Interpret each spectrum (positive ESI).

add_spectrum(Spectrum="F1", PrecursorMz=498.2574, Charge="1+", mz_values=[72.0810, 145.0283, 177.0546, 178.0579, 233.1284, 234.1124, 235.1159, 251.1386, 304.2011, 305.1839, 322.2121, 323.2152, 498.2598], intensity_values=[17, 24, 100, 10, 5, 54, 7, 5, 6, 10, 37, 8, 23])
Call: C27H35N3O6, seen as [M+H]+. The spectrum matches Di-feruloyl-spermidine, COc1cc(C=CC(=O)NCCCCNCCCNC(=O)C=Cc2ccc(O)c(OC)c2)ccc1O (MSI level 2). (Phenols). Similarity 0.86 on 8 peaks. Observed at 2.5 min.
Assigned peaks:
- 145.0283 C9H5O2+
- 177.0546 C10H9O3+ feruloyl acylium
- 234.1124 C13H16NO3+ (piece *CCCNC(=O)C=Cc1ccc(O)c(OC)c1)
- 322.2121 C17H28N3O3+
- 498.2598 precursor

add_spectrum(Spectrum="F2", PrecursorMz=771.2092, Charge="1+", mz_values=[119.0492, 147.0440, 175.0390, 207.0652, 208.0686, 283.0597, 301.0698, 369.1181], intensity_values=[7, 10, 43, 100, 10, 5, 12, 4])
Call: Ion formula C37H39O18+; adduct and structure open. Likely class: Flavonoids. Estimated probability 0.99. Observed at 2.6 min.
Assigned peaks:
- 119.0492 C8H7O+
- 147.0440 C9H7O2+
- 175.0390 C10H7O3+
- 207.0652 C11H11O4+
- 283.0597 C16H11O5+
- 301.0698 C16H13O6+
- 369.1181 C17H21O9+

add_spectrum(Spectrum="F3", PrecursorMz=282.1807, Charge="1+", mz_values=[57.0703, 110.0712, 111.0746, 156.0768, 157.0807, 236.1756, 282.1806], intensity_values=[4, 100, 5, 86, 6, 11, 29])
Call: C14H23N3O3, [M+H]+, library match (level 2). SMILES CCCCCCCC(=O)NC(Cc1c[nH]cn1)C(=O)O Could also be His-C8:0 (CCCCCCCC(=O)NC(Cc1ncc[nH]1)C(=O)O). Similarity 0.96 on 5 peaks. Observed at 2.6 min.
Assigned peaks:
- 110.0712 C5H8N3+
- 156.0768 C6H10N3O2+
- 236.1756 C13H22N3O+ loss of CH2O2
- 282.1806 precursor

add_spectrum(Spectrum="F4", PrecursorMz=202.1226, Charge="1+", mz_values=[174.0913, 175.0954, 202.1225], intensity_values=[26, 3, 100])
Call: Likely formula C13H15NO ([M+H]+, ion C13H16NO+). Likely class: Quinolines and derivatives. Estimated probability 0.82. Observed at 2.7 min.
Assigned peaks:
- 174.0913 C11H12NO+ loss of C2H4
- 202.1225 precursor
Candidates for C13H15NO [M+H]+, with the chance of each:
- 6-ethoxy-2,4-dimethylquinoline, CCOc1ccc2nc(C)cc(C)c2c1, p=45%
- other, p=55%

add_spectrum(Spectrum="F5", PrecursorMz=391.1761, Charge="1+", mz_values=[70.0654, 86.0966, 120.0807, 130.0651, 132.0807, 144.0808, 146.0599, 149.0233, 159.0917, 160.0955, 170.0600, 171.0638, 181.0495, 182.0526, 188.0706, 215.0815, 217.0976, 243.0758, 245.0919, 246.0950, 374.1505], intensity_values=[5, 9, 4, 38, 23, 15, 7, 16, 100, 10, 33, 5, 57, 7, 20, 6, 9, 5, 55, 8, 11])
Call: Putatively H-trp-trp-oh (C22H22N4O3, [M+H]+): NC(Cc1c[nH]c2ccccc12)C(=O)NC(Cc1c[nH]c2ccccc12)C(=O)O. Belongs to Organic acids and derivatives / Carboxylic acids and derivatives. Observed at 2.8 min.
Assigned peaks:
- 70.0654 C4H8N+
- 86.0966 C5H12N+
- 120.0807 C8H10N+
- 130.0651 C9H8N+ indolylmethyl (quinolinium)
- 132.0807 C9H10N+ (piece *Cc1c[nH]c2ccccc12)
- 144.0808 C10H10N+
- 146.0599 C9H8NO+
- 149.0233 C8H5O3+
- 159.0917 C10H11N2+ tryptophan immonium
- 170.0600 C11H8NO+
- 188.0706 C11H10NO2+ (piece *C(Cc1c[nH]c2ccccc12)C(=O)O)
- 215.0815 C12H11N2O2+
- 217.0976 C12H13N2O2+
- 243.0758 C13H11N2O3+
- 245.0919 C13H13N2O3+
- 374.1505 C22H20N3O3+ loss of NH3

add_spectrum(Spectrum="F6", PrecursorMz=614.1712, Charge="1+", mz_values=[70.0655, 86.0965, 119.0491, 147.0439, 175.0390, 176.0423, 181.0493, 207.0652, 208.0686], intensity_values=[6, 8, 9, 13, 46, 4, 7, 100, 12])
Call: Ion formula C26H32NO16+; adduct and structure open. Estimated probability 0.94. Observed at 2.8 min.
Assigned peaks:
- 119.0491 C8H7O+
- 147.0439 C9H7O2+
- 175.0390 C10H7O3+
- 181.0493 C9H9O4+
- 207.0652 C11H11O4+

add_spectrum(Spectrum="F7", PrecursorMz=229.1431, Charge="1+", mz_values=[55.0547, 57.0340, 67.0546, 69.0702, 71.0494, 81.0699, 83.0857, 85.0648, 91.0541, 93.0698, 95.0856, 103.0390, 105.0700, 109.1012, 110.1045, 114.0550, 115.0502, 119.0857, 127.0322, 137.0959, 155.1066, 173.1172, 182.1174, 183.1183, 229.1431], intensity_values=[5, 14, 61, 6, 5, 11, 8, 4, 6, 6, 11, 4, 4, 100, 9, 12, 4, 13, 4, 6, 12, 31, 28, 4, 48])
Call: Likely formula C12H20O4 ([M+H]+, ion C12H21O4+). Estimated probability 0.94. Observed at 2.8 min.
Assigned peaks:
- 55.0547 C4H7+
- 57.0340 C3H5O+
- 67.0546 C5H7+
- 69.0702 C5H9+
- 71.0494 C4H7O+
- 81.0699 C6H9+
- 83.0857 C6H11+
- 85.0648 C5H9O+
- 91.0541 C7H7+
- 93.0698 C7H9+
- 95.0856 C7H11+
- 103.0390 C4H7O3+
- 105.0700 C8H9+
- 109.1012 C8H13+
- 119.0857 C9H11+
- 137.0959 C9H13O+ loss of C3H8O3
- 155.1066 C9H15O2+ loss of C3H6O2
- 173.1172 C9H17O3+ loss of C3H4O
- 229.1431 precursor

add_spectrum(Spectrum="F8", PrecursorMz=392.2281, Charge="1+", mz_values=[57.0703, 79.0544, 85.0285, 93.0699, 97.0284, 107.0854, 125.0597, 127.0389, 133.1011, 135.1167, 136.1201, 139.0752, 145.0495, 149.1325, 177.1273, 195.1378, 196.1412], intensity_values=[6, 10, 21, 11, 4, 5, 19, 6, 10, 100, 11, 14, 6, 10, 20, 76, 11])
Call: [M+NH4]+ of 2-[2-[(Z)-pent-2-enyl]-3-[3,4,5-trihydroxy-6-(hydroxymethyl)oxan-2-yl]oxycyclopentyl]acetic acid (C18H30O8); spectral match. CCC=CCC1C(CC(=O)O)CCC1OC1OC(CO)C(O)C(O)C1O Stereochemistry is not determined. Compound class: Lipids and lipid-like molecules > Fatty Acyls. Observed at 2.9 min.
Assigned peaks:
- 57.0703 C4H9+
- 79.0544 C6H7+
- 85.0285 C4H5O2+
- 93.0699 C7H9+
- 97.0284 C5H5O2+
- 107.0854 C8H11+
- 125.0597 C7H9O2+
- 127.0389 C6H7O3+
- 133.1011 C10H13+
- 135.1167 C10H15+
- 139.0752 C8H11O2+
- 145.0495 C6H9O4+
- 149.1325 C11H17+
- 177.1273 C12H17O+
- 195.1378 C12H19O2+

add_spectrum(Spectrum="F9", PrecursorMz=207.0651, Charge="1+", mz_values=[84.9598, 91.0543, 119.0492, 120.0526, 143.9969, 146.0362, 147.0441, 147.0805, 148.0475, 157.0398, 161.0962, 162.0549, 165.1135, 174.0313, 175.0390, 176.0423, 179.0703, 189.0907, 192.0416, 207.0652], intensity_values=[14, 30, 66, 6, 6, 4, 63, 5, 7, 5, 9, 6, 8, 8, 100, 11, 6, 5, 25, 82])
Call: Ion formula C11H11O4+; adduct and structure open. Likely class: Cinnamic acids and derivatives. Estimated probability 1.00. Observed at 3.0 min.
Assigned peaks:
- 91.0543 C7H7+
- 119.0492 C8H7O+ loss of C3H4O3
- 147.0441 C9H7O2+ loss of C2H4O2
- 175.0390 C10H7O3+ loss of CH4O
- 179.0703 C10H11O3+ loss of CO
- 192.0416 C10H8O4+•
- 207.0652 precursor

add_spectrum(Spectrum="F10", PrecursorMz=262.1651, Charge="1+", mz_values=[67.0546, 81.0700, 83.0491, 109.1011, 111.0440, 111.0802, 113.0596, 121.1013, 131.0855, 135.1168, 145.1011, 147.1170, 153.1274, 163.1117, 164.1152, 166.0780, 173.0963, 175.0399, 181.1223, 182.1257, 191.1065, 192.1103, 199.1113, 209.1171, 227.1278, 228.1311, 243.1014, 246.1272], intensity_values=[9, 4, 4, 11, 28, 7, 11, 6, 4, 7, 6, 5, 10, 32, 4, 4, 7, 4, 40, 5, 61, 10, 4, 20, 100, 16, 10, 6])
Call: Likely formula C12H20O5 ([M+NH4]+, ion C12H24NO5+). Estimated probability 0.98. Observed at 3.0 min.
Assigned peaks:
- 67.0546 C5H7+
- 81.0700 C6H9+
- 83.0491 C5H7O+
- 109.1011 C8H13+
- 111.0440 C6H7O2+
- 111.0802 C7H11O+
- 113.0596 C6H9O2+
- 121.1013 C9H13+
- 131.0855 C10H11+
- 135.1168 C10H15+
- 145.1011 C11H13+
- 147.1170 C11H15+
- 153.1274 C10H17O+
- 163.1117 C11H15O+ loss of CH9NO4
- 173.0963 C12H13O+ loss of H11NO4
- 181.1223 C11H17O2+ loss of CH7NO3
- 191.1065 C12H15O2+ loss of H9NO3
- 209.1171 C12H17O3+ loss of 2 H2O + NH3
- 227.1278 C12H19O4+ loss of H2O + NH3
Candidates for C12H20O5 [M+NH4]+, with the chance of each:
- 4-Oxododecanedioic acid, O=C(O)CCCCCCCC(=O)CCC(=O)O, p=30%
- 6-Oxododecanedioic acid, O=C(O)CCCCCC(=O)CCCCC(=O)O, p=4%
- other, p=66%

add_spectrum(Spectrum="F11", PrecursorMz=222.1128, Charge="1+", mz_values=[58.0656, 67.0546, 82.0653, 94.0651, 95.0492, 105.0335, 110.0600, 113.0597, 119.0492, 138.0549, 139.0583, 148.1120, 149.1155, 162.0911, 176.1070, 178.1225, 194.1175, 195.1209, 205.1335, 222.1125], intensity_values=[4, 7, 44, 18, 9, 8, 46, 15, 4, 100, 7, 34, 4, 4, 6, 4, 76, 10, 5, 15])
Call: Ion formula C12H16NO3+; adduct and structure open. Estimated probability 0.99. Observed at 3.0 min.
Assigned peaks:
- 58.0656 C3H8N+
- 67.0546 C5H7+
- 82.0653 C5H8N+
- 94.0651 C6H8N+
- 95.0492 C6H7O+
- 105.0335 C7H5O+
- 110.0600 C6H8NO+
- 113.0597 C6H9O2+
- 119.0492 C8H7O+
- 138.0549 C7H8NO2+ loss of C5H8O
- 148.1120 C10H14N+ loss of C2H2O3
- 162.0911 C10H12NO+ loss of C2H4O2
- 176.1070 C11H14NO+ loss of CH2O2
- 178.1225 C11H16NO+ loss of CO2
- 194.1175 C11H16NO2+ loss of CO
- 222.1125 precursor

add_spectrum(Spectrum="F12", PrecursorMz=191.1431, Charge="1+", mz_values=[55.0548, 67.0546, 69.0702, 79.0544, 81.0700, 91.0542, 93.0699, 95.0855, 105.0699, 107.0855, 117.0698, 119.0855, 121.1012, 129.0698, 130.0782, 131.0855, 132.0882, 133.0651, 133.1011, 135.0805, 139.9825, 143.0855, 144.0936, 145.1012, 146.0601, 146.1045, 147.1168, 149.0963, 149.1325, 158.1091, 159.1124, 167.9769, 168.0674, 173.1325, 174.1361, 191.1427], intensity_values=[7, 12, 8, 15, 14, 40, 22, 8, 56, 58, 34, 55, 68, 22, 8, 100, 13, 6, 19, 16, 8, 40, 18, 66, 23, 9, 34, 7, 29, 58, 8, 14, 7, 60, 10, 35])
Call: Ion formula C13H19O+; adduct and structure open. Estimated probability 1.00. Observed at 3.1 min.
Assigned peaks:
- 55.0548 C4H7+
- 67.0546 C5H7+
- 69.0702 C5H9+
- 79.0544 C6H7+
- 81.0700 C6H9+
- 91.0542 C7H7+
- 93.0699 C7H9+ loss of C6H10O
- 95.0855 C7H11+ loss of C6H8O
- 105.0699 C8H9+ loss of C5H10O
- 107.0855 C8H11+ loss of C5H8O
- 117.0698 C9H9+ loss of C4H10O
- 119.0855 C9H11+ loss of C4H8O
- 121.1012 C9H13+ loss of C4H6O
- 129.0698 C10H9+ loss of C3H10O
- 131.0855 C10H11+ loss of C3H8O
- 133.0651 C9H9O+ loss of C4H10
- 133.1011 C10H13+ loss of C3H6O
- 135.0805 C9H11O+ loss of C4H8
- 143.0855 C11H11+ loss of C2H8O
- 144.0936 C11H12+•
- 145.1012 C11H13+ loss of C2H6O
- 147.1168 C11H15+ loss of C2H4O
- 149.0963 C10H13O+ loss of C3H6
- 149.1325 C11H17+ loss of C2H2O
- 158.1091 C12H14+•
- 173.1325 C13H17+ loss of H2O
- 191.1427 precursor

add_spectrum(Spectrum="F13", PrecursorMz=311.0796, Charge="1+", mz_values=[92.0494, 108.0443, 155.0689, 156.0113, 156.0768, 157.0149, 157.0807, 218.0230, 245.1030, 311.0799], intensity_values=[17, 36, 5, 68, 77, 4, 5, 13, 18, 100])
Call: Sulfadimethoxine, C12H14N4O4S, [M+H]+, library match (level 2). SMILES COc1cc(NS(=O)(=O)c2ccc(N)cc2)nc(OC)n1 The spectrum does not separate it from Sulfadoxine (COc1ncnc(NS(=O)(=O)c2ccc(N)cc2)c1OC). Belongs to Benzenoids > Benzene and substituted derivatives. Observed at 3.1 min.
Assigned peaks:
- 92.0494 C6H6N+
- 108.0443 C6H6NO+
- 156.0113 C6H6NO2S+
- 156.0768 C6H10N3O2+
- 218.0230 C6H8N3O4S+ loss of C6H7N
- 245.1030 C12H13N4O2+ loss of H2O2S
- 311.0799 precursor

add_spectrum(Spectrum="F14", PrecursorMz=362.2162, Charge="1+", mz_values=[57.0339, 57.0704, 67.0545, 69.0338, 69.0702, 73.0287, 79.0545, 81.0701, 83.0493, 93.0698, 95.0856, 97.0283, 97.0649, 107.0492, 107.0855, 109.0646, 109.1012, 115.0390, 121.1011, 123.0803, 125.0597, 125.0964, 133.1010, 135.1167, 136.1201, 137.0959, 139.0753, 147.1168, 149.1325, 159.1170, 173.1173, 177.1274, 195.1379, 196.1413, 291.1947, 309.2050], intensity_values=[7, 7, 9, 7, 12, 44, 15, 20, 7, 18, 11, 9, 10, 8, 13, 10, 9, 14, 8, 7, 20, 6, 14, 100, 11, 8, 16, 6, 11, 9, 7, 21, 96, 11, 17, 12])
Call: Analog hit: 2-[2-[(Z)-pent-2-enyl]-3-[3,4,5-trihydroxy-6-(hydroxymethyl)oxan-2-yl]oxycyclopentyl]acetic acid | CCC=CCC1C(CC(=O)O)CCC1OC1OC(CO)C(O)C(O)C1O | [M+NH4]+ | delta -30.0106 | -CH2O. 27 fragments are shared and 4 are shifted. Likely C17H28O7, observed as [M+NH4]+. Treat the relationship as a lead only. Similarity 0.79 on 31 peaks. Observed at 3.1 min.
Assigned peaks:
- 57.0339 C3H5O+
- 57.0704 C4H9+
- 67.0545 C5H7+
- 69.0338 C4H5O+
- 69.0702 C5H9+
- 79.0545 C6H7+
- 81.0701 C6H9+
- 83.0493 C5H7O+
- 93.0698 C7H9+
- 95.0856 C7H11+
- 97.0283 C5H5O2+
- 97.0649 C6H9O+
- 107.0492 C7H7O+
- 107.0855 C8H11+
- 109.0646 C7H9O+
- 115.0390 C5H7O3+
- 121.1011 C9H13+
- 123.0803 C8H11O+
- 125.0597 C7H9O2+
- 133.1010 C10H13+
- 135.1167 C10H15+
- 139.0753 C8H11O2+
- 147.1168 C11H15+
- 149.1325 C11H17+
- 159.1170 C12H15+
- 177.1274 C12H17O+
- 195.1379 C12H19O2+

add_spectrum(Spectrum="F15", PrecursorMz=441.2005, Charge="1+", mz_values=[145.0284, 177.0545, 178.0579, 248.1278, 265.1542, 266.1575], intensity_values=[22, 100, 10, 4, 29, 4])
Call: Putatively Diferuloyl putrescine (C24H28N2O6, [M+H]+): c1c(C=CC(=O)NCCCCNC(=O)C=Cc2ccc(O)c(OC)c2)ccc(O)c1OC. Belongs to Phenols. Observed at 3.1 min.
Assigned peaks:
- 145.0284 C9H5O2+
- 177.0545 C10H9O3+ feruloyl acylium
- 248.1278 C14H18NO3+ (piece *CCCCNC(=O)C=Cc1ccc(O)c(OC)c1)
- 265.1542 C14H21N2O3+ (piece *NCCCCNC(=O)C=Cc1ccc(O)c(OC)c1)

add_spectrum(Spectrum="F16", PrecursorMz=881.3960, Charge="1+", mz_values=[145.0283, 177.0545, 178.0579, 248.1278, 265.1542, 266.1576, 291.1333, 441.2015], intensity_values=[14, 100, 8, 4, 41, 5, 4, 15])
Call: Ion formula C48H57N4O12+; adduct and structure open. Likely class: Cinnamic acids and derivatives. Estimated probability 0.97. Observed at 3.2 min.
Assigned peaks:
- 145.0283 C9H5O2+
- 177.0545 C10H9O3+
- 248.1278 C14H18NO3+
- 265.1542 C14H21N2O3+
- 291.1333 C15H19N2O4+
- 441.2015 C24H29N2O6+
Candidates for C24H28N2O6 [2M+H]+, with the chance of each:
- Diferuloyl putrescine, COc1cc(C=CC(=O)NCCCCNC(=O)C=Cc2ccc(O)c(OC)c2)ccc1O, p=30%
- other, p=70%

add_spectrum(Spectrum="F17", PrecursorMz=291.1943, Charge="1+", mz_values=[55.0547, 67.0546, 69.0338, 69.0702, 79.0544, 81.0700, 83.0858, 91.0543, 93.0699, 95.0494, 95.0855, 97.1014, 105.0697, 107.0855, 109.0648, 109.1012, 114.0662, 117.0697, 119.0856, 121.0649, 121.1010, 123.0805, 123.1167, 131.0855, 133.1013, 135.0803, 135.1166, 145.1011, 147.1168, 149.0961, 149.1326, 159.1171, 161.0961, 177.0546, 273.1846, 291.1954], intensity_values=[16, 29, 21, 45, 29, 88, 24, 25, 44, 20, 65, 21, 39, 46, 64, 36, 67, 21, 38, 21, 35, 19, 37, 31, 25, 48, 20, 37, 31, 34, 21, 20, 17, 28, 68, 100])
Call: Ion formula C18H27O3+; adduct and structure open. Estimated probability 0.99. Observed at 3.3 min.
Assigned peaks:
- 55.0547 C4H7+
- 67.0546 C5H7+
- 69.0338 C4H5O+
- 69.0702 C5H9+
- 79.0544 C6H7+
- 81.0700 C6H9+
- 83.0858 C6H11+
- 91.0543 C7H7+
- 93.0699 C7H9+
- 95.0494 C6H7O+
- 95.0855 C7H11+
- 97.1014 C7H13+
- 105.0697 C8H9+
- 107.0855 C8H11+
- 109.0648 C7H9O+
- 109.1012 C8H13+
- 117.0697 C9H9+
- 119.0856 C9H11+
- 121.0649 C8H9O+
- 121.1010 C9H13+
- 123.0805 C8H11O+
- 123.1167 C9H15+
- 131.0855 C10H11+
- 133.1013 C10H13+
- 135.0803 C9H11O+
- 135.1166 C10H15+
- 145.1011 C11H13+
- 147.1168 C11H15+
- 149.0961 C10H13O+
- 149.1326 C11H17+
- 159.1171 C12H15+
- 161.0961 C11H13O+
- 177.0546 C10H9O3+
- 273.1846 C18H25O2+ loss of H2O
- 291.1954 precursor

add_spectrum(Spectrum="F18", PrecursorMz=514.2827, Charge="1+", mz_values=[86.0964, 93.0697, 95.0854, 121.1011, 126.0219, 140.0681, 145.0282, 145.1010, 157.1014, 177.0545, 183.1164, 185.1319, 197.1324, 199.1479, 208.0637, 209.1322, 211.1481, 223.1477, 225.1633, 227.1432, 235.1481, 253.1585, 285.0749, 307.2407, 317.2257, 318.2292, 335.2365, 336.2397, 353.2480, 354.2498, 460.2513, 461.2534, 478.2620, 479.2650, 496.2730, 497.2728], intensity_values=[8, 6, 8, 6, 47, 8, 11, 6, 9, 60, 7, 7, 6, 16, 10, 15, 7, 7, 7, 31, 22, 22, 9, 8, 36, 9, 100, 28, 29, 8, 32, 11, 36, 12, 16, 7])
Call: Likely formula C26H43NO7S ([M+H]+, ion C26H44NO7S+). Likely class: Steroids and steroid derivatives. Estimated probability 0.84. Observed at 3.3 min.
Assigned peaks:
- 86.0964 C5H12N+
- 93.0697 C7H9+
- 95.0854 C7H11+
- 121.1011 C9H13+
- 126.0219 C2H8NO3S+
- 145.0282 C9H5O2+
- 145.1010 C11H13+
- 157.1014 C12H13+
- 177.0545 C10H9O3+
- 183.1164 C14H15+
- 185.1319 C14H17+
- 197.1324 C15H17+
- 199.1479 C15H19+
- 208.0637 C7H14NO4S+
- 209.1322 C16H17+
- 211.1481 C16H19+
- 223.1477 C17H19+
- 225.1633 C17H21+
- 227.1432 C16H19O+
- 235.1481 C18H19+
- 253.1585 C18H21O+
- 307.2407 C23H31+
- 317.2257 C24H29+
- 335.2365 C24H31O+
- 353.2480 C24H33O2+
- 460.2513 C26H38NO4S+ loss of 3 H2O
- 478.2620 C26H40NO5S+ loss of 2 H2O
- 496.2730 C26H42NO6S+ loss of H2O
Candidates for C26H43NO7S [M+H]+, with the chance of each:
- 7-oxo-taurodeoxycholate, CC(CCC(=O)NCCS(=O)(=O)O)C1CCC2C3C(=O)CC4CC(O)CCC4(C)C3CC(O)C12C, p=41%
- CC(CCC(=O)NCCS(=O)(=O)O)C1CCC23C4C(CC(O)C12C)C1(C)CCC(O)CC1CC43O, p=3%
- other, p=56%

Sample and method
Organism: Mus musculus
Instrument: Q Exactive
Preparation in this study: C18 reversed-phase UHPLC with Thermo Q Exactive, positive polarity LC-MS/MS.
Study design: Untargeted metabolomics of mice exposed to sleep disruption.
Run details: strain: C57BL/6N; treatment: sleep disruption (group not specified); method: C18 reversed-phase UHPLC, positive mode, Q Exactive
Study: ONR MouseStudy
